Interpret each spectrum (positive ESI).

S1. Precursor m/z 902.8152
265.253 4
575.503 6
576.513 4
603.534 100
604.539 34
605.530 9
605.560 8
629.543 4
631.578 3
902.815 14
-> Peaks explained: 603.534 C39H71O4+, 575.503 C37H67O4+, 265.253 C18H33O+. Lipid: TG 54:3 (C57H104O6, [M+NH4]+). It comes off at 9.0 min. Energy setting: 20.

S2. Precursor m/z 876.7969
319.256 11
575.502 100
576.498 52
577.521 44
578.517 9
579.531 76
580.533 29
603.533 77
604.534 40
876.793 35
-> Main product ions: 603.533 C39H71O4+, 577.521 C37H69O4+, 576.498 C36H66NO4+, 575.502 C37H67O4+. Composition C55H106NO6+; not identified further. It comes off at 9.1 min. Energy setting: 20.

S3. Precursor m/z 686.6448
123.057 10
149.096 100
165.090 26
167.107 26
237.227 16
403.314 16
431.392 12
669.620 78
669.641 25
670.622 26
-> Composition C45H84NO3+; not identified further. It comes off at 8.7 min. Energy setting: 20.

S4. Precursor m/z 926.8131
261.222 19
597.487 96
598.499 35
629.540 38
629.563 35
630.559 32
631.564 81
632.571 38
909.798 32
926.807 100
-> Peaks explained: 909.798 C59H105O6+, 631.564 C41H75O4+, 597.487 C39H65O4+, 261.222 C18H29O+. Level 4: C59H108NO6+. It comes off at 9.0 min. Energy setting: 20.

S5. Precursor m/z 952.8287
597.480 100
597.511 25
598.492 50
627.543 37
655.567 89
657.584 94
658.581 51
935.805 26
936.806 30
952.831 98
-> Fragments: 658.581 C42H76NO4+, 657.584 C43H77O4+, 655.567 C43H75O4+. Composition C61H110NO6+; not identified further. Class: Glycerolipids. It comes off at 9.0 min. Energy setting: 20.

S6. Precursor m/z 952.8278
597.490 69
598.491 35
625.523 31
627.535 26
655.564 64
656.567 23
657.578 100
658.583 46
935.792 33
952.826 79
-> Fragment formulas: 655.564 C43H75O4+, 627.535 C41H71O4+, 625.523 C41H69O4+, 597.490 C39H65O4+. The ion is best explained as C61H110NO6+. It comes off at 8.9 min. Energy setting: 20.

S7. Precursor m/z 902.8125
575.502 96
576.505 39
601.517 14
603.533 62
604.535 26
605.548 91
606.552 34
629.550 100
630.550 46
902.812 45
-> Fragment formulas: 629.550 C41H73O4+, 603.533 C39H71O4+, 601.517 C39H69O4+, 575.502 C37H67O4+. Composition C57H108NO6+; not identified further. Class: Glycerolipids. It comes off at 9.1 min. Energy setting: 20.

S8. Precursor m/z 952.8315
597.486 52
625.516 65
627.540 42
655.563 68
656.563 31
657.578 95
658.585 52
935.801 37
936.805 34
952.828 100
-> Fragments: 936.805 C60H106NO6+, 627.540 C41H71O4+. Level 4: C61H110NO6+. It comes off at 8.9 min. Energy setting: 20.

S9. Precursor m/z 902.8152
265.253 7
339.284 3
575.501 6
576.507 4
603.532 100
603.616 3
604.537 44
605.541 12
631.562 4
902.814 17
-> Assigned ions: 575.501 C37H67O4+, 265.253 C18H33O+. [M+NH4]+ of TG 54:3, C57H104O6 (rule-based lipid annotation). It comes off at 9.0 min. Energy setting: 20.

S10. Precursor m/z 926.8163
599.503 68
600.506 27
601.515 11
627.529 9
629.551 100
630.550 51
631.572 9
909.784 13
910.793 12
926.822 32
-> Fragments: 910.793 C58H104NO6+, 630.550 C40H72NO4+, 629.551 C41H73O4+, 599.503 C39H67O4+. Composition C59H108NO6+; not identified further. Class: Glycerolipids. It comes off at 8.7 min. Energy setting: 20.

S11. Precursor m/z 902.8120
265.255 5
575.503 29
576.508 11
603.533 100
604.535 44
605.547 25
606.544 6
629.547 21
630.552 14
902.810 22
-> Peaks explained: 606.544 C38H72NO4+, 603.533 C39H71O4+, 575.503 C37H67O4+. Composition C57H108NO6+; not identified further. Class: Glycerolipids. It comes off at 9.0 min. Energy setting: 20.

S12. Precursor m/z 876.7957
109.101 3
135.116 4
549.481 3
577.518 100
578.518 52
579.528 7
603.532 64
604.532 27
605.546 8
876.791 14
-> Fragments: 604.532 C38H70NO4+, 578.518 C36H68NO4+, 577.518 C37H69O4+. Composition C55H106NO6+; not identified further. Class: Glycerolipids. It comes off at 9.0 min. Energy setting: 20.

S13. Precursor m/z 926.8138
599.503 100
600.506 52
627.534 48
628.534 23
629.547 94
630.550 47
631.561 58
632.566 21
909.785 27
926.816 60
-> Fragments: 630.550 C40H72NO4+, 628.534 C40H70NO4+, 627.534 C41H71O4+, 599.503 C39H67O4+. Composition C59H108NO6+; not identified further. Class: Glycerolipids. It comes off at 8.9 min. Energy setting: 20.

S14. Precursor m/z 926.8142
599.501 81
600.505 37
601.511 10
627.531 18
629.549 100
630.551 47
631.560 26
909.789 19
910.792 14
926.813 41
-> Main product ions: 910.792 C58H104NO6+, 909.789 C59H105O6+, 629.549 C41H73O4+, 599.501 C39H67O4+. Composition C59H108NO6+; not identified further. Class: Glycerolipids. It comes off at 8.8 min. Energy setting: 20.

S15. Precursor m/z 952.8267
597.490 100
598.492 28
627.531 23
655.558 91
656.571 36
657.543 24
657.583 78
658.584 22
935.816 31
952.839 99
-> Peaks explained: 657.583 C43H77O4+, 597.490 C39H65O4+. Composition C61H110NO6+; not identified further. Class: Glycerolipids. It comes off at 9.0 min. Energy setting: 20.

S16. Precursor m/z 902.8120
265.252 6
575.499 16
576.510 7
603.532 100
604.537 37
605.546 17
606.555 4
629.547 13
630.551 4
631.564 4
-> Lipid: TG 54:3 (C57H104O6, [M+NH4]+). It comes off at 9.0 min. Energy setting: 20.

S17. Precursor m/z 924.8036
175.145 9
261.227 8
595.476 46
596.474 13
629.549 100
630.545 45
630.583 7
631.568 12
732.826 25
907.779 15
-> Composition C59H106NO6+; not identified further. It comes off at 8.7 min. Energy setting: 20.

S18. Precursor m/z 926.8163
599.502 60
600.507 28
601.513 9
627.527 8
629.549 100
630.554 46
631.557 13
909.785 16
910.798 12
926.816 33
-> Fragment formulas: 629.549 C41H73O4+, 599.502 C39H67O4+. Level 3: TG 56:5 | C59H104O6 | [M+NH4]+. It comes off at 8.8 min. Energy setting: 20.

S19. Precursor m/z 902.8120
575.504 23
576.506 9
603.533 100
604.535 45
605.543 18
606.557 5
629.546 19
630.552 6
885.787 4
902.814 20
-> Peaks explained: 603.533 C39H71O4+, 575.504 C37H67O4+. Composition C57H108NO6+; not identified further. Class: Glycerolipids. It comes off at 9.0 min. Energy setting: 20.

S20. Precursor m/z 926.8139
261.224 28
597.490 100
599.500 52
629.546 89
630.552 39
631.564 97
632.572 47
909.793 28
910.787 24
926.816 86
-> Fragment formulas: 631.564 C41H75O4+, 597.490 C39H65O4+. Composition C59H108NO6+; not identified further. It comes off at 8.9 min. Energy setting: 20.

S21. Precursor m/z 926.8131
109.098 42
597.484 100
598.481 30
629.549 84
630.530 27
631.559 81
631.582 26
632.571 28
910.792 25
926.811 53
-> Assigned ions: 910.792 C58H104NO6+, 629.549 C41H73O4+, 598.481 C38H64NO4+. Formula only (level 4): ion C59H108NO6+; adduct uncertain. It comes off at 9.0 min. Energy setting: 20.

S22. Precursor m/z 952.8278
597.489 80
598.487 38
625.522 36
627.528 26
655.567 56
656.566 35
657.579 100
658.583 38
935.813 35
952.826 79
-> Assigned ions: 657.579 C43H77O4+, 655.567 C43H75O4+, 597.489 C39H65O4+. The ion is best explained as C61H110NO6+. It comes off at 9.0 min. Energy setting: 20.

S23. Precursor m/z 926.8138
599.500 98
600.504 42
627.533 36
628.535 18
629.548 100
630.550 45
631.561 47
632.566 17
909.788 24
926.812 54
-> Assigned ions: 909.788 C59H105O6+, 628.535 C40H70NO4+, 627.533 C41H71O4+. Level 4: C59H108NO6+. It comes off at 8.8 min. Energy setting: 20.

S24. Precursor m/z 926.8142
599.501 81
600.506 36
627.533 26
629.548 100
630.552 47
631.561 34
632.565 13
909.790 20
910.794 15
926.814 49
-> Assigned ions: 909.790 C59H105O6+, 629.548 C41H73O4+, 627.533 C41H71O4+. Composition C59H108NO6+; not identified further. Class: Glycerolipids. It comes off at 8.8 min. Energy setting: 20.

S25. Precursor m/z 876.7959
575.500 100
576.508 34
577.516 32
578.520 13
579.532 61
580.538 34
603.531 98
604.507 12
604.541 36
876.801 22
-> [M+NH4]+ of TG 52:2, C55H102O6 (rule-based lipid annotation). Only the total of carbons and double bonds is known. It comes off at 9.1 min. Energy setting: 20.

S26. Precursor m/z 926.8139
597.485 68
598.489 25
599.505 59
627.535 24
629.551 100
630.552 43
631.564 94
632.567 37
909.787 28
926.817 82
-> Main product ions: 909.787 C59H105O6+, 631.564 C41H75O4+, 629.551 C41H73O4+, 627.535 C41H71O4+, 599.505 C39H67O4+. Composition C59H108NO6+; not identified further. Class: Glycerolipids. It comes off at 8.9 min. Energy setting: 20.

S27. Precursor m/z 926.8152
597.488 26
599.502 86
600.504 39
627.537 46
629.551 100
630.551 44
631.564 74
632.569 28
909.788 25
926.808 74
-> Main product ions: 629.551 C41H73O4+, 627.537 C41H71O4+, 599.502 C39H67O4+. The ion is best explained as C59H108NO6+. It comes off at 8.9 min. Energy setting: 20.

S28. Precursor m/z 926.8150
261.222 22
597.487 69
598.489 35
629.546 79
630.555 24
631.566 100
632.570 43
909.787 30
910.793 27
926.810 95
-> The ion is best explained as C59H108NO6+. It comes off at 8.9 min. Energy setting: 20.

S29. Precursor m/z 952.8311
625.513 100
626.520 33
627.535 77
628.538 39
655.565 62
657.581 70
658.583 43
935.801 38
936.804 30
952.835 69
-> Fragment formulas: 658.583 C42H76NO4+, 657.581 C43H77O4+, 655.565 C43H75O4+, 627.535 C41H71O4+. Composition C61H110NO6+; not identified further. Class: Glycerolipids. It comes off at 8.9 min. Energy setting: 20.

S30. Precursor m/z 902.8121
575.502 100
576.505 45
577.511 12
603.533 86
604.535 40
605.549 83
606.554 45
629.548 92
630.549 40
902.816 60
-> Main product ions: 629.548 C41H73O4+, 605.549 C39H73O4+, 603.533 C39H71O4+, 575.502 C37H67O4+. Composition C57H108NO6+; not identified further. Class: Glycerolipids. It comes off at 9.1 min. Energy setting: 20.

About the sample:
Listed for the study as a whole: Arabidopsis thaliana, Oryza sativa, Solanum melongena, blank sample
Instrument: Waters XEVO-G2QTOF
Data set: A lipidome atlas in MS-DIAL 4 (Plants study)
